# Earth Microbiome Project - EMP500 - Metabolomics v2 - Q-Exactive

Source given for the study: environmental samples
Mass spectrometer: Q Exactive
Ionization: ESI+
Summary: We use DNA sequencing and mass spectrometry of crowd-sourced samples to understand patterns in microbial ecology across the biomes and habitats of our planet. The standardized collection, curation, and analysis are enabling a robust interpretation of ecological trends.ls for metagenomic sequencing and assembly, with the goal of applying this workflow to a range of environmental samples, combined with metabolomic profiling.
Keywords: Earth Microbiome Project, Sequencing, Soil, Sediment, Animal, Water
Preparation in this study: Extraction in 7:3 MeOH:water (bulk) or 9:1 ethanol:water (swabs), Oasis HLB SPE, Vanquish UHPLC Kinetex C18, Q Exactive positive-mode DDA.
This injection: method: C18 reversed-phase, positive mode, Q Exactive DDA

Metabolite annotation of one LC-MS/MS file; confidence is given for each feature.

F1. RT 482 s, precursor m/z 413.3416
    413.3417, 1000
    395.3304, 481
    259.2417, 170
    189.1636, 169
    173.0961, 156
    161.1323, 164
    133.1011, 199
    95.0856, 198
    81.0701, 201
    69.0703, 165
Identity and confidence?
The ion is C28H45O2+. Class: Steroids and steroid derivatives. Confidence 1.00.
Assigned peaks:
- 69.0703 C5H9+
- 81.0701 C6H9+
- 95.0856 C7H11+
- 161.1323 C12H17+
- 173.0961 C12H13O+
- 189.1636 C14H21+
- 259.2417 C19H31+
- 395.3304 C28H43O+ (loss of H2O)
- 413.3417 C28H45O2+ precursor

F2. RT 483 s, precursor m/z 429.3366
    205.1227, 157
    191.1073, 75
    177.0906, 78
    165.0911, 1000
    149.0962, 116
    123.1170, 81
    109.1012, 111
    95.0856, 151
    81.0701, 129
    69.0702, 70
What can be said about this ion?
The ion is C28H45O3+. Class: Prenol lipids. Confidence 0.98.
Assigned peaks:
- 69.0702 C5H9+
- 81.0701 C6H9+
- 95.0856 C7H11+
- 109.1012 C8H13+
- 123.1170 C9H15+
- 149.0962 C10H13O+
- 165.0911 C10H13O2+
- 177.0906 C11H13O2+
- 191.1073 C12H15O2+
- 205.1227 C13H17O2+

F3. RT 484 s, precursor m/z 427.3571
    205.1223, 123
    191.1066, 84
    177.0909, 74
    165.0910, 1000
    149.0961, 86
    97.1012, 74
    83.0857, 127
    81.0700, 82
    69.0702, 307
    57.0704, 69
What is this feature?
The ion is C29H47O2+. Class: Prenol lipids. Confidence 0.99.
Assigned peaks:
- 57.0704 C4H9+
- 69.0702 C5H9+
- 81.0700 C6H9+
- 83.0857 C6H11+
- 97.1012 C7H13+
- 149.0961 C10H13O+
- 165.0910 C10H13O2+
- 177.0909 C11H13O2+
- 191.1066 C12H15O2+
- 205.1223 C13H17O2+

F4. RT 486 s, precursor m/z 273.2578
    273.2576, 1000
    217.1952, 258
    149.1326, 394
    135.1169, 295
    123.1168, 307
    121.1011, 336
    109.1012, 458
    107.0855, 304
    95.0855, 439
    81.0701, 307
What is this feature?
The ion is C20H33+. Confidence 1.00.
Assigned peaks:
- 81.0701 C6H9+
- 95.0855 C7H11+
- 107.0855 C8H11+
- 109.1012 C8H13+
- 123.1168 C9H15+
- 149.1326 C11H17+
- 217.1952 C16H25+ (loss of C4H8)
- 273.2576 C20H33+ precursor

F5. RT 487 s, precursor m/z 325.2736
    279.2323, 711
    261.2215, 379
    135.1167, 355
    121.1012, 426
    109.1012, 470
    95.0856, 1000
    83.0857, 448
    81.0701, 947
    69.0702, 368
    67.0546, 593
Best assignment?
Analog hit: 8-hydroxy-8-(3-octyloxiran-2-yl)octanoic acid | CCCCCCCCC1OC1C(O)CCCCCCC(=O)O | [M+H-H2O]+ | delta +28.0313 | +C2H4. Ion formula C20H37O3+. Suggests C2H4 more (chain two carbons longer, or two methyls). The link is tentative.
Assigned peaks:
- 67.0546 C5H7+
- 69.0702 C5H9+
- 81.0701 C6H9+
- 83.0857 C6H11+
- 95.0856 C7H11+
- 109.1012 C8H13+
- 261.2215 C18H29O+ (loss of C2H8O2)
- 279.2323 C18H31O2+ (loss of C2H6O)

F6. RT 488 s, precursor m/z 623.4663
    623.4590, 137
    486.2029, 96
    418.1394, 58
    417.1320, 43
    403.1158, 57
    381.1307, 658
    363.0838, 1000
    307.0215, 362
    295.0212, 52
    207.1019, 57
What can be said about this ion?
Not annotated.

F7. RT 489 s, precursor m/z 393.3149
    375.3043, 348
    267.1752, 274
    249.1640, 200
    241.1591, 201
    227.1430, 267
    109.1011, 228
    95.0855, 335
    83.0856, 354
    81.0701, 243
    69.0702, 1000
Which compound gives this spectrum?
The ion is C28H41O+. Confidence 0.97.
Assigned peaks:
- 69.0702 C5H9+
- 81.0701 C6H9+
- 83.0856 C6H11+
- 95.0855 C7H11+
- 109.1011 C8H13+
- 227.1430 C16H19O+
- 241.1591 C17H21O+
- 249.1640 C19H21+
- 267.1752 C19H23O+
- 375.3043 C28H39+ (loss of H2O)

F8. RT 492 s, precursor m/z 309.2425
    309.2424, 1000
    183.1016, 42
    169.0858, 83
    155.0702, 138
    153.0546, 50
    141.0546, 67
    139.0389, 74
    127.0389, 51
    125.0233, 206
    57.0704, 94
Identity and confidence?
Likely formula C19H32O3 ([M+H]+, ion C19H33O3+). Class: Pyrans. Confidence 0.98.
Assigned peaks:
- 57.0704 C4H9+
- 125.0233 C6H5O3+
- 127.0389 C6H7O3+
- 139.0389 C7H7O3+
- 141.0546 C7H9O3+
- 153.0546 C8H9O3+
- 155.0702 C8H11O3+
- 169.0858 C9H13O3+
- 183.1016 C10H15O3+
- 309.2424 C19H33O3+ precursor
Candidates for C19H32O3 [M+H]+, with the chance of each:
- CC(C)CCCCCCCCCCCc1c(O)ccoc1=O (in silico): 0.07
- CCCCCCCCCCCCCCc1c(O)ccoc1=O (in silico): 0.05
- something else: 0.88

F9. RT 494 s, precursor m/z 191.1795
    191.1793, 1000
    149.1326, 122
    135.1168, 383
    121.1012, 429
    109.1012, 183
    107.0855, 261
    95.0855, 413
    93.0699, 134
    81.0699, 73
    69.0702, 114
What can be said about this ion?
The ion is C14H23+. Confidence 1.00.
Assigned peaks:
- 69.0702 C5H9+
- 81.0699 C6H9+
- 93.0699 C7H9+ (loss of C7H14)
- 95.0855 C7H11+ (loss of C7H12)
- 107.0855 C8H11+ (loss of C6H12)
- 109.1012 C8H13+ (loss of C6H10)
- 149.1326 C11H17+ (loss of C3H6)
- 191.1793 C14H23+ precursor

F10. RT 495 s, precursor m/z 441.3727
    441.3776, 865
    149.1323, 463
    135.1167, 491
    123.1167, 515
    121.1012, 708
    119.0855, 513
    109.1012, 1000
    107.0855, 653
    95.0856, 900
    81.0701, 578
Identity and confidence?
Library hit: 22-Hydoxy-2-hopen-1-one; C30H48O2; [M+H]+; C12CCC3(C)C(CCC4C5(C)C(=O)C=CC(C)(C)C5CCC43C)C1(C)CCC2C(C)(C)O.
Assigned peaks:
- 81.0701 C6H9+
- 95.0856 C7H11+
- 107.0855 C8H11+
- 109.1012 C8H13+
- 119.0855 C9H11+
- 123.1167 C9H15+
- 149.1323 C11H17+
- 441.3776 C30H49O2+ precursor

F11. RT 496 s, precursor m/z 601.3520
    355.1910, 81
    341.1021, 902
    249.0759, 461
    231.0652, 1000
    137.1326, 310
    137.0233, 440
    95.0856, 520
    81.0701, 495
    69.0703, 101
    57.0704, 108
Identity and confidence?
Likely formula C38H48O6 ([M+H]+, ion C38H49O6+). Confidence 0.94.
Assigned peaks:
- 57.0704 C4H9+
- 69.0703 C5H9+
- 81.0701 C6H9+
- 95.0856 C7H11+
- 137.0233 C7H5O3+
- 137.1326 C10H17+
- 231.0652 C13H11O4+
- 249.0759 C13H13O5+
- 341.1021 C19H17O6+
- 355.1910 C22H27O4+

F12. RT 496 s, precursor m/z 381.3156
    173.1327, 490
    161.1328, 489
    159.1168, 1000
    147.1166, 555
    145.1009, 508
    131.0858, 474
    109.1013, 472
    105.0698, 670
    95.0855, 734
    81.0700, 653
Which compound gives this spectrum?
Tentative composition C27H41O+. Confidence 0.76.
Assigned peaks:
- 81.0700 C6H9+
- 95.0855 C7H11+
- 105.0698 C8H9+
- 109.1013 C8H13+
- 131.0858 C10H11+
- 159.1168 C12H15+
- 161.1328 C12H17+
- 173.1327 C13H17+

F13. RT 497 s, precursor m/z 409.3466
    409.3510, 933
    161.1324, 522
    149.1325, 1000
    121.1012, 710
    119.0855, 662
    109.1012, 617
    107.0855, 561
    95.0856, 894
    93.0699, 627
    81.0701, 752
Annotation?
Unassigned.

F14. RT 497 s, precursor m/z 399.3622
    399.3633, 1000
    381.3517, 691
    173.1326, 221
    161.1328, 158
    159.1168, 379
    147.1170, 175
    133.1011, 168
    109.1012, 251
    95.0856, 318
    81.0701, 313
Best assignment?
The ion is C28H47O+. Class: Steroids and steroid derivatives. Confidence 1.00.
Assigned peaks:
- 81.0701 C6H9+
- 95.0856 C7H11+
- 109.1012 C8H13+
- 159.1168 C12H15+
- 161.1328 C12H17+
- 173.1326 C13H17+
- 381.3517 C28H45+ (loss of H2O)
- 399.3633 C28H47O+ precursor

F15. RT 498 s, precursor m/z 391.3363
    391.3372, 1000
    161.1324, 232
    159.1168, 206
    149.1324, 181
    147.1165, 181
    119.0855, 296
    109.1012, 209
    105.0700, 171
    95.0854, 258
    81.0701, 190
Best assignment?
Tentative composition C29H43+. Confidence 0.74.
Assigned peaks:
- 81.0701 C6H9+
- 95.0854 C7H11+
- 105.0700 C8H9+
- 109.1012 C8H13+
- 119.0855 C9H11+
- 149.1324 C11H17+
- 159.1168 C12H15+
- 161.1324 C12H17+
- 391.3372 C29H43+ precursor

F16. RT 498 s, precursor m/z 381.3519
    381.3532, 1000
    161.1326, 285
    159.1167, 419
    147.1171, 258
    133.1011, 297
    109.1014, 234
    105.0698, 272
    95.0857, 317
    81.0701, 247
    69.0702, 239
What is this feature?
The ion is C28H45+. Class: Steroids and steroid derivatives. Confidence 0.97.
Assigned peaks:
- 69.0702 C5H9+
- 81.0701 C6H9+
- 95.0857 C7H11+
- 105.0698 C8H9+
- 109.1014 C8H13+
- 159.1167 C12H15+
- 161.1326 C12H17+
- 381.3532 C28H45+ precursor

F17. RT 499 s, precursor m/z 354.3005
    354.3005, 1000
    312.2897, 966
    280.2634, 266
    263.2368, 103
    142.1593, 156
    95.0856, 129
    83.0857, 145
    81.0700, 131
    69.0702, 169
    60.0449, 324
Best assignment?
The ion is C21H40NO3+. Confidence 1.00.
Assigned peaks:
- 60.0449 C2H6NO+
- 69.0702 C5H9+
- 81.0700 C6H9+
- 83.0857 C6H11+
- 95.0856 C7H11+
- 142.1593 C9H20N+
- 263.2368 C18H31O+ (loss of C3H9NO2)
- 280.2634 C18H34NO+ (loss of C3H6O2)
- 312.2897 C19H38NO2+ (loss of C2H2O)
- 354.3005 C21H40NO3+ precursor

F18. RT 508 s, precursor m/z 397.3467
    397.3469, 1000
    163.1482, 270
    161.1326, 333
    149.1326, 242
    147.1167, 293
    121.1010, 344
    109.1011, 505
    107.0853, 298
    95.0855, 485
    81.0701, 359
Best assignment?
The ion is C28H45O+. Class: Steroids and steroid derivatives. Confidence 1.00.
Assigned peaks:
- 81.0701 C6H9+
- 95.0855 C7H11+
- 107.0853 C8H11+
- 109.1011 C8H13+
- 149.1326 C11H17+
- 161.1326 C12H17+
- 163.1482 C12H19+
- 397.3469 C28H45O+ precursor

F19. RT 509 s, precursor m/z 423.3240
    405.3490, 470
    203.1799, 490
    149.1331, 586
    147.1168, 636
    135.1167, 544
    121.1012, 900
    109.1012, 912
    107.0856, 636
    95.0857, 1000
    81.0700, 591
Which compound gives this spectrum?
The ion is C29H43O2+. Confidence 1.00.
Assigned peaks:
- 81.0700 C6H9+
- 95.0857 C7H11+
- 107.0856 C8H11+
- 109.1012 C8H13+
- 149.1331 C11H17+
- 203.1799 C15H23+

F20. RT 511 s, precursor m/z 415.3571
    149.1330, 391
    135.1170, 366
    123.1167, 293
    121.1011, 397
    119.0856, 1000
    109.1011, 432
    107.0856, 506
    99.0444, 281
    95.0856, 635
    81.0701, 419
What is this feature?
The ion is C28H47O2+. Confidence 1.00.
Assigned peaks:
- 81.0701 C6H9+
- 95.0856 C7H11+
- 99.0444 C5H7O2+
- 107.0856 C8H11+
- 109.1011 C8H13+
- 119.0856 C9H11+
- 123.1167 C9H15+
- 149.1330 C11H17+
